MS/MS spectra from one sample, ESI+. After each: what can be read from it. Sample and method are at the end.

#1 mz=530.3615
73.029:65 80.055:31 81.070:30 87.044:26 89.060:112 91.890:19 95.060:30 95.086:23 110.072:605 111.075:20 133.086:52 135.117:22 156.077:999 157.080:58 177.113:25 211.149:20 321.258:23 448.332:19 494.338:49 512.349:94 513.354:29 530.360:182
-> Composition C30H48N3O5+; not identified further. Class: Steroids and steroid derivatives. Confidence 1.00. Observed at 3.8 min.
Assigned peaks: 530.360 C30H48N3O5+ precursor; 512.349 C30H46N3O4+; 494.338 C30H44N3O3+; 156.077 C6H10N3O2+; 110.072 C5H8N3+; 73.029 C3H5O2+

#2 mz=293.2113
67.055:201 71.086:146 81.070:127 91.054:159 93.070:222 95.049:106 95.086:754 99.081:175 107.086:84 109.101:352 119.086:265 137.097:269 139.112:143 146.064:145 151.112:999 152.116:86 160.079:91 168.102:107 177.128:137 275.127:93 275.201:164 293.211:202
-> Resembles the [M+H]+ spectrum of FA 18:3;O (m/z 295.2268); the precursor differs by -H2. That gives C18H28O3 ([M+H]+). The formula is firmer than the structure. Observed at 3.3 min.
Assigned peaks: 293.211 C18H29O3+ precursor; 275.201 C18H27O2+; 177.128 C12H17O+; 151.112 C10H15O+; 137.097 C9H13O+; 119.086 C9H11+; 109.101 C8H13+; 107.086 C8H11+; 99.081 C6H11O+; 95.086 C7H11+; 95.049 C6H7O+; 93.070 C7H9+; 91.054 C7H7+; 81.070 C6H9+; 71.086 C5H11+; 67.055 C5H7+

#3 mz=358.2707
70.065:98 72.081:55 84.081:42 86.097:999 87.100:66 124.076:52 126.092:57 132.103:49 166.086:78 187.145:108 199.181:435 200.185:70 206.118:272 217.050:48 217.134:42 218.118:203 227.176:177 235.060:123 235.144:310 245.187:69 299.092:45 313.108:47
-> Likely formula C18H35N3O4 ([M+H]+, ion C18H36N3O4+). Confidence 0.94. Observed at 3.0 min.
Assigned peaks: 245.187 C12H25N2O3+; 227.176 C12H23N2O2+; 199.181 C11H23N2O+; 187.145 C9H19N2O2+; 166.086 C9H12NO2+; 132.103 C6H14NO2+; 126.092 C7H12NO+; 124.076 C7H10NO+; 86.097 C5H12N+; 84.081 C5H10N+; 72.081 C4H10N+; 70.065 C4H8N+

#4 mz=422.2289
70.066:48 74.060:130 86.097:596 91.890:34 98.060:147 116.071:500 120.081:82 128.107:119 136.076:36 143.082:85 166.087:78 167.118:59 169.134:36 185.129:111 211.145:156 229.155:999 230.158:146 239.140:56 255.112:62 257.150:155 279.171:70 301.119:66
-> Likely formula C21H31N3O6 ([M+H]+, ion C21H32N3O6+). Confidence 0.93. Observed at 3.3 min.
Assigned peaks: 279.171 C15H23N2O3+; 257.150 C12H21N2O4+; 239.140 C12H19N2O3+; 229.155 C11H21N2O3+; 211.145 C11H19N2O2+; 185.129 C9H17N2O2+; 167.118 C9H15N2O+; 166.087 C9H12NO2+; 143.082 C6H11N2O2+; 128.107 C7H14NO+; 120.081 C8H10N+; 116.071 C5H10NO2+; 98.060 C5H8NO+; 86.097 C5H12N+; 74.060 C3H8NO+; 70.066 C4H8N+

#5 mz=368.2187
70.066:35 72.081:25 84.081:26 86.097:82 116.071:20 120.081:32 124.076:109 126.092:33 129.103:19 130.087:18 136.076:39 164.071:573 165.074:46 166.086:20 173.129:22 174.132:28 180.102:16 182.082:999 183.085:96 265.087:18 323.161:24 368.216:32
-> Composition C18H30N3O5+; not identified further. This ion alone may not settle the call. Confidence 0.91. Observed at 2.7 min.
Assigned peaks: 368.216 C18H30N3O5+ precursor; 182.082 C9H12NO3+; 164.071 C9H10NO2+; 124.076 C7H10NO+; 86.097 C5H12N+

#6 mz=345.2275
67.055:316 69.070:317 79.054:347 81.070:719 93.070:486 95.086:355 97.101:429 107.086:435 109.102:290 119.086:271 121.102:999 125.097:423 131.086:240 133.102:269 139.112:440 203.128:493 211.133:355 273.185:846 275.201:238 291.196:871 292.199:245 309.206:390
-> Likely formula C18H32O6 ([M+H]+, ion C18H33O6+). Confidence 0.97. Observed at 3.6 min.
Candidates for C18H32O6 [M+H]+, with the chance of each: 0.13 delta14-9-PhytoF, CCC(O)C=CC(O)C1CC(O)C(CCCCCCCC(=O)O)O1; 0.08 FA 18:2+4O, CCC(O)C1CC(O)C(C=CC(O)CCCCCCCC(=O)O)O1; 0.06 delta10-13-PhytoF, CCC1OC(C(O)C=CC(O)CCCCCCCC(=O)O)CC1O; 0.04 delta14-10-PhytoF, CCC(O)C=CC1OC(C(O)CCCCCCCC(=O)O)CC1O; 0.69 none of these
Assigned peaks: 309.206 C18H29O4+; 291.196 C18H27O3+; 273.185 C18H25O2+; 211.133 C12H19O3+; 203.128 C10H19O4+; 139.112 C9H15O+; 133.102 C10H13+; 131.086 C10H11+; 125.097 C8H13O+; 121.102 C9H13+; 119.086 C9H11+; 109.102 C8H13+; 107.086 C8H11+; 97.101 C7H13+; 95.086 C7H11+; 93.070 C7H9+; 81.070 C6H9+; 79.054 C6H7+; 69.070 C5H9+; 67.055 C5H7+

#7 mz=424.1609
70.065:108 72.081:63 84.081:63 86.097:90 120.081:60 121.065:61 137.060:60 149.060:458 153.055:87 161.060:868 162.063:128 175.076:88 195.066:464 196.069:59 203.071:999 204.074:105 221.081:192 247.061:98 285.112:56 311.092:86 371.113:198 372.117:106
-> Likely formula C20H22O9 ([M+NH4]+, ion C20H26NO9+). Confidence 0.96. Observed at 2.9 min.
Candidates for C20H22O9 [M+NH4]+, with the chance of each: 0.15 COc1cc(C(O)C(Oc2ccc(CCC(=O)O)cc2OC)C(=O)O)ccc1O (in silico); 0.03 COC(=O)C(c1ccc(O)c(OC)c1)C(CO)Oc1ccc(C(=O)O)cc1OC; 0.82 none of these
Assigned peaks: 371.113 C20H19O7+; 311.092 C18H15O5+; 285.112 C17H17O4+; 247.061 C13H11O5+; 221.081 C12H13O4+; 203.071 C12H11O3+; 195.066 C10H11O4+; 175.076 C11H11O2+; 161.060 C10H9O2+; 153.055 C8H9O3+; 149.060 C9H9O2+; 137.060 C8H9O2+; 121.065 C8H9O+

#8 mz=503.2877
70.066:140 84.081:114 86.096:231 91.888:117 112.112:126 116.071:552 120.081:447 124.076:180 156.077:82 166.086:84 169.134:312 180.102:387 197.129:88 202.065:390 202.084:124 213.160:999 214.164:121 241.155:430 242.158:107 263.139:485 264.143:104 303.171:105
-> Likely formula C26H38N4O6 ([M+H]+, ion C26H39N4O6+). Confidence 0.90. Observed at 3.3 min.
Assigned peaks: 303.171 C17H23N2O3+; 263.139 C14H19N2O3+; 241.155 C12H21N2O3+; 213.160 C11H21N2O2+; 202.065 C15H8N+; 197.129 C10H17N2O2+; 180.102 C10H14NO2+; 169.134 C9H17N2O+; 166.086 C9H12NO2+; 156.077 C6H10N3O2+; 124.076 C7H10NO+; 120.081 C8H10N+; 116.071 C5H10NO2+; 112.112 C7H14N+; 86.096 C5H12N+; 84.081 C5H10N+; 70.066 C4H8N+

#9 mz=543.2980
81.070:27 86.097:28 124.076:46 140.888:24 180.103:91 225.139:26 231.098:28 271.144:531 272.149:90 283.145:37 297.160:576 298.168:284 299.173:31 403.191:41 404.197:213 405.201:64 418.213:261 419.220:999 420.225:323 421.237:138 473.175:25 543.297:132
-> No confident match or formula. Observed at 3.5 min.

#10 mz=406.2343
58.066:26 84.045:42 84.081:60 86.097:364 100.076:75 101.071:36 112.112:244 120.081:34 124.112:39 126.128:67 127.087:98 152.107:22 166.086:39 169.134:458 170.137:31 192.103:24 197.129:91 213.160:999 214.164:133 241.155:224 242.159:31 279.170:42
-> Likely formula C21H31N3O5 ([M+H]+, ion C21H32N3O5+). Confidence 0.96. Observed at 3.1 min.
Assigned peaks: 279.170 C15H23N2O3+; 241.155 C12H21N2O3+; 213.160 C11H21N2O2+; 197.129 C10H17N2O2+; 169.134 C9H17N2O+; 127.087 C6H11N2O+; 126.128 C8H16N+; 112.112 C7H14N+; 100.076 C5H10NO+; 86.097 C5H12N+; 84.081 C5H10N+; 84.045 C4H6NO+

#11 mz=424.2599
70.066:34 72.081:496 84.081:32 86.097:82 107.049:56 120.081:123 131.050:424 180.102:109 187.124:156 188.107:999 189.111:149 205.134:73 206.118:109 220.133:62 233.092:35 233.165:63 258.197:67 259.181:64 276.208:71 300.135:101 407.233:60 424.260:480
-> Likely formula C25H33N3O3 ([M+H]+, ion C25H34N3O3+). Confidence 0.76. Observed at 3.1 min.
Assigned peaks: 424.260 C25H34N3O3+ precursor; 407.233 C25H31N2O3+; 300.135 C16H18N3O3+; 276.208 C16H26N3O+; 259.181 C16H23N2O+; 258.197 C16H24N3+; 233.165 C14H21N2O+; 220.133 C13H18NO2+; 206.118 C12H16NO2+; 205.134 C12H17N2O+; 188.107 C12H14NO+; 187.124 C12H15N2+; 180.102 C10H14NO2+; 131.050 C9H7O+; 120.081 C8H10N+; 107.049 C7H7O+; 86.097 C5H12N+; 72.081 C4H10N+

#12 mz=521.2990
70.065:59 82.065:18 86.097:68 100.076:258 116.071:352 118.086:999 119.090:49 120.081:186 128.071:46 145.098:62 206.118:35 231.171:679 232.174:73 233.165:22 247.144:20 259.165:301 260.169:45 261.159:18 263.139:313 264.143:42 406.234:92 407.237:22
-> Likely formula C26H40N4O7 ([M+H]+, ion C26H41N4O7+). Confidence 0.99. Observed at 2.8 min.
Assigned peaks: 406.234 C21H32N3O5+; 263.139 C14H19N2O3+; 259.165 C12H23N2O4+; 231.171 C11H23N2O3+; 145.098 C6H13N2O2+; 128.071 C6H10NO2+; 120.081 C8H10N+; 118.086 C5H12NO2+; 116.071 C5H10NO2+; 100.076 C5H10NO+; 86.097 C5H12N+; 70.065 C4H8N+

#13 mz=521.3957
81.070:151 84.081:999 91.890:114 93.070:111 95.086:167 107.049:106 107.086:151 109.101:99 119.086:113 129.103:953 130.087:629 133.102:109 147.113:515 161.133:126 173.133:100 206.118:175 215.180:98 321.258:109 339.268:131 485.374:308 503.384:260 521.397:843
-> Likely formula C30H52N2O5 ([M+H]+, ion C30H53N2O5+). Confidence 0.96. Observed at 3.8 min.
Assigned peaks: 521.397 C30H53N2O5+ precursor; 503.384 C30H51N2O4+; 485.374 C30H49N2O3+; 215.180 C16H23+; 206.118 C12H16NO2+; 173.133 C13H17+; 161.133 C12H17+; 147.113 C6H15N2O2+; 133.102 C10H13+; 130.087 C6H12NO2+; 129.103 C6H13N2O+; 119.086 C9H11+; 109.101 C8H13+; 107.086 C8H11+; 107.049 C7H7O+; 95.086 C7H11+; 93.070 C7H9+; 84.081 C5H10N+; 81.070 C6H9+

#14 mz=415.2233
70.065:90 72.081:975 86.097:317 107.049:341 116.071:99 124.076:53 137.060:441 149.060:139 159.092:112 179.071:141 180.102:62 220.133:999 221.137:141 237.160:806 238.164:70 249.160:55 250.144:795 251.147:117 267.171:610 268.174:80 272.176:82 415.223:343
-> Likely formula C23H30N2O5 ([M+H]+, ion C23H31N2O5+). Class: Phenols. Confidence 0.99. Observed at 3.1 min.
Candidates for C23H30N2O5 [M+H]+, with the chance of each: 0.21 COc1cc(CCC(=O)NCCCCNC(=O)CCc2ccc(O)cc2)ccc1O (in silico); 0.79 none of these
Assigned peaks: 415.223 C23H31N2O5+ precursor; 267.171 C14H23N2O3+; 250.144 C14H20NO3+; 249.160 C14H21N2O2+; 237.160 C13H21N2O2+; 220.133 C13H18NO2+; 180.102 C10H14NO2+; 179.071 C10H11O3+; 159.092 C10H11N2+; 149.060 C9H9O2+; 137.060 C8H9O2+; 124.076 C7H10NO+; 116.071 C5H10NO2+; 107.049 C7H7O+; 86.097 C5H12N+; 72.081 C4H10N+; 70.065 C4H8N+

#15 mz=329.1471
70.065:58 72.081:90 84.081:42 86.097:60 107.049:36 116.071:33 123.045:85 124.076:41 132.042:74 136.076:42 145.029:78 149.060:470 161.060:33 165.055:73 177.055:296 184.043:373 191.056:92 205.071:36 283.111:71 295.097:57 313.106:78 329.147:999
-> Composition C16H22N2NaO4+; not identified further. This ion alone may not settle the call. Confidence 0.92. Observed at 2.9 min.
Assigned peaks: 329.147 C16H22N2NaO4+ precursor; 191.056 C8H10NNaO3+•; 177.055 C10H9O3+; 165.055 C9H9O3+; 161.060 C10H9O2+; 149.060 C9H9O2+; 145.029 C9H5O2+; 136.076 C8H10NO+; 132.042 C6H7NNaO+; 124.076 C7H10NO+; 123.045 C7H7O2+; 116.071 C5H10NO2+; 107.049 C7H7O+; 86.097 C5H12N+; 84.081 C5H10N+; 72.081 C4H10N+; 70.065 C4H8N+

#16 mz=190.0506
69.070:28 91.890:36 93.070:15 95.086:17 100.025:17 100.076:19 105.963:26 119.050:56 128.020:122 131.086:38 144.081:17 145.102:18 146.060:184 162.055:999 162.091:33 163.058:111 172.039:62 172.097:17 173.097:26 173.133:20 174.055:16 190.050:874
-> Composition C10H8NO3+; not identified further. Possibly formed in the source. Confidence 1.00. Observed at 3.0 min.
Assigned peaks: 190.050 C10H8NO3+ precursor; 172.039 C10H6NO2+; 162.055 C9H8NO2+; 146.060 C9H8NO+; 119.050 C8H7O+

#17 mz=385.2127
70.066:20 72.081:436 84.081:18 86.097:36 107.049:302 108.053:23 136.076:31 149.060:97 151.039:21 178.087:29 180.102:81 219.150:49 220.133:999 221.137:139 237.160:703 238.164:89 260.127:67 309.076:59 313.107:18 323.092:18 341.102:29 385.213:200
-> Composition C22H29N2O4+; not identified further. Confidence 0.98. Observed at 3.0 min.
Assigned peaks: 385.213 C22H29N2O4+ precursor; 237.160 C13H21N2O2+; 220.133 C13H18NO2+; 219.150 C13H19N2O+; 180.102 C10H14NO2+; 149.060 C9H9O2+; 107.049 C7H7O+; 72.081 C4H10N+

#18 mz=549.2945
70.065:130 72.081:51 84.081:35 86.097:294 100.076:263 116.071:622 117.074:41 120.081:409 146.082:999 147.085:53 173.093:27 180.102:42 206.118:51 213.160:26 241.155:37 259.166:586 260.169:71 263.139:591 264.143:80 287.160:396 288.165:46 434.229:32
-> Likely formula C27H40N4O8 ([M+H]+, ion C27H41N4O8+). Class: Carboxylic acids and derivatives. Confidence 0.96. Observed at 2.9 min.
Assigned peaks: 287.160 C13H23N2O5+; 263.139 C14H19N2O3+; 259.166 C12H23N2O4+; 206.118 C12H16NO2+; 180.102 C10H14NO2+; 146.082 C6H12NO3+; 120.081 C8H10N+; 116.071 C5H10NO2+; 100.076 C5H10NO+; 86.097 C5H12N+; 72.081 C4H10N+; 70.065 C4H8N+

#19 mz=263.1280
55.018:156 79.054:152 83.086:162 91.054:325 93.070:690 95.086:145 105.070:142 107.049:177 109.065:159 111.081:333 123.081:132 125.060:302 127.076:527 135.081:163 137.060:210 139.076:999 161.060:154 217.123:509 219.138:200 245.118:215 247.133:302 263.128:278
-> Composition C15H19O4+; not identified further. Confidence 1.00. Observed at 3.1 min.
Assigned peaks: 263.128 C15H19O4+ precursor; 245.118 C15H17O3+; 219.138 C14H19O2+; 217.123 C14H17O2+; 161.060 C10H9O2+; 139.076 C8H11O2+; 137.060 C8H9O2+; 135.081 C9H11O+; 127.076 C7H11O2+; 125.060 C7H9O2+; 123.081 C8H11O+; 111.081 C7H11O+; 109.065 C7H9O+; 107.049 C7H7O+; 105.070 C8H9+; 95.086 C7H11+; 93.070 C7H9+; 91.054 C7H7+; 83.086 C6H11+; 79.054 C6H7+; 55.018 C3H3O+

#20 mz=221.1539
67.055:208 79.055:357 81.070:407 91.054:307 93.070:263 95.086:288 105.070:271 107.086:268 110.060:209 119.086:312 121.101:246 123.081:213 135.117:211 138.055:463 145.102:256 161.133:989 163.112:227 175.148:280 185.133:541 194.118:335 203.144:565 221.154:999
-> Composition C14H21O2+; not identified further. Confidence 0.99. Observed at 3.3 min.
Assigned peaks: 221.154 C14H21O2+ precursor; 203.144 C14H19O+; 185.133 C14H17+; 175.148 C13H19+; 163.112 C11H15O+; 161.133 C12H17+; 145.102 C11H13+; 135.117 C10H15+; 123.081 C8H11O+; 121.101 C9H13+; 119.086 C9H11+; 107.086 C8H11+; 105.070 C8H9+; 95.086 C7H11+; 93.070 C7H9+; 91.054 C7H7+; 81.070 C6H9+; 79.055 C6H7+; 67.055 C5H7+

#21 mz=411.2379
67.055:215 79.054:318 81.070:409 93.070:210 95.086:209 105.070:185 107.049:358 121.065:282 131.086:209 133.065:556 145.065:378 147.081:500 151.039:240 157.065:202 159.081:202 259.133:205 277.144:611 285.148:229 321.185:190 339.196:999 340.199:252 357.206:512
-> Likely formula C22H34O7 ([M+H]+, ion C22H35O7+). Confidence 0.99. Observed at 3.8 min.
Assigned peaks: 357.206 C22H29O4+; 339.196 C22H27O3+; 321.185 C22H25O2+; 277.144 C16H21O4+; 159.081 C11H11O+; 157.065 C11H9O+; 151.039 C8H7O3+; 147.081 C10H11O+; 145.065 C10H9O+; 133.065 C9H9O+; 131.086 C10H11+; 121.065 C8H9O+; 107.049 C7H7O+; 105.070 C8H9+; 95.086 C7H11+; 93.070 C7H9+; 81.070 C6H9+; 79.054 C6H7+; 67.055 C5H7+

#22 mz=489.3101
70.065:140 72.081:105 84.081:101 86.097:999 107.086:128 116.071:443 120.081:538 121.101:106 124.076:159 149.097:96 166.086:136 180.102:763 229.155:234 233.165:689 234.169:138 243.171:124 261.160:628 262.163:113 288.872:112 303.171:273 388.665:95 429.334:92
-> Likely formula C26H40N4O5 ([M+H]+, ion C26H41N4O5+). Confidence 0.92. Observed at 3.4 min.
Candidates for C26H40N4O5 [M+H]+, with the chance of each: 0.09 CCC(C)C(N)C(=O)NC(Cc1ccccc1)C(=O)NC(C(=O)N1CCCC1C(=O)O)C(C)CC (in silico); 0.03 CCC(C)C(N)C(=O)NC(Cc1ccccc1)C(=O)NC(CC(C)C)C(=O)N1CCCC1C(=O)O (in silico); 0.03 CCC(C)C(NC(=O)C(Cc1ccccc1)NC(=O)C(N)CC(C)C)C(=O)N1CCCC1C(=O)O (in silico); 0.85 none of these
Assigned peaks: 303.171 C17H23N2O3+; 261.160 C15H21N2O2+; 243.171 C12H23N2O3+; 233.165 C14H21N2O+; 229.155 C11H21N2O3+; 180.102 C10H14NO2+; 166.086 C9H12NO2+; 149.097 C10H13O+; 124.076 C7H10NO+; 121.101 C9H13+; 120.081 C8H10N+; 116.071 C5H10NO2+; 107.086 C8H11+; 86.097 C5H12N+; 84.081 C5H10N+; 72.081 C4H10N+; 70.065 C4H8N+

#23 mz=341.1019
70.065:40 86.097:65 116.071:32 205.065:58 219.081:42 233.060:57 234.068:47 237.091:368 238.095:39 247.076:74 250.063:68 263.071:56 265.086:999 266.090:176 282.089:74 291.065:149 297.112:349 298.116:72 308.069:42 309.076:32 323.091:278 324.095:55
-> Likely formula C19H16O6 ([M+H]+, ion C19H17O6+). Confidence 0.96. Observed at 2.9 min.
Assigned peaks: 323.091 C19H15O5+; 297.112 C18H17O4+; 291.065 C18H11O4+; 265.086 C17H13O3+; 263.071 C17H11O3+; 247.076 C17H11O2+; 237.091 C16H13O2+; 233.060 C16H9O2+; 219.081 C16H11O+; 205.065 C15H9O+

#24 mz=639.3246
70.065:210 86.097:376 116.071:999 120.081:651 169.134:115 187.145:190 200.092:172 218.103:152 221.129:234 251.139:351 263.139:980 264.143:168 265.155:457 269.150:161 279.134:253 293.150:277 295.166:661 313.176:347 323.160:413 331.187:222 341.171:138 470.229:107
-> Likely formula C30H46N4O11 ([M+H]+, ion C30H47N4O11+). Confidence 0.96. Observed at 2.7 min.
Candidates for C30H46N4O11 [M+H]+, with the chance of each: 0.18 CC(C)CC(NC(=O)C(NCC(=O)C(O)C(O)C(O)CO)C(C)O)C(=O)NC(Cc1ccccc1)C(=O)N1CCCC1C(=O)O (in silico); 0.82 none of these
Assigned peaks: 470.229 C27H34O7+•; 341.171 C16H25N2O6+; 331.187 C15H27N2O6+; 323.160 C16H23N2O5+; 313.176 C15H25N2O5+; 295.166 C15H23N2O4+; 293.150 C15H21N2O4+; 279.134 C14H19N2O4+; 269.150 C13H21N2O4+; 265.155 C14H21N2O3+; 263.139 C14H19N2O3+; 251.139 C13H19N2O3+; 221.129 C12H17N2O2+; 218.103 C9H16NO5+; 200.092 C9H14NO4+; 187.145 C9H19N2O2+; 169.134 C9H17N2O+; 120.081 C8H10N+; 116.071 C5H10NO2+; 86.097 C5H12N+; 70.065 C4H8N+

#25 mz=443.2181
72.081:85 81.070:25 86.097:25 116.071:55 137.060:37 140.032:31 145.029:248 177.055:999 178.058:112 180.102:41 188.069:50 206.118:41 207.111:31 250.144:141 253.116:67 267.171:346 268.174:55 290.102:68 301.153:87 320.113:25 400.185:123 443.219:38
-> Composition C24H31N2O6+; not identified further. Confidence 0.98. Observed at 3.2 min.
Assigned peaks: 443.219 C24H31N2O6+ precursor; 290.102 C15H16NO5+; 267.171 C14H23N2O3+; 250.144 C14H20NO3+; 206.118 C12H16NO2+; 180.102 C10H14NO2+; 177.055 C10H9O3+; 145.029 C9H5O2+; 116.071 C5H10NO2+; 72.081 C4H10N+

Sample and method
Species: Homo sapiens
Acquired on: Q Exactive
Preparation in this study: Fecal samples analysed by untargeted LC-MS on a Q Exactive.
Clinical group: inflammatory bowel disease
Material: feces
Data set: IBD Stool Samples Metabolomics
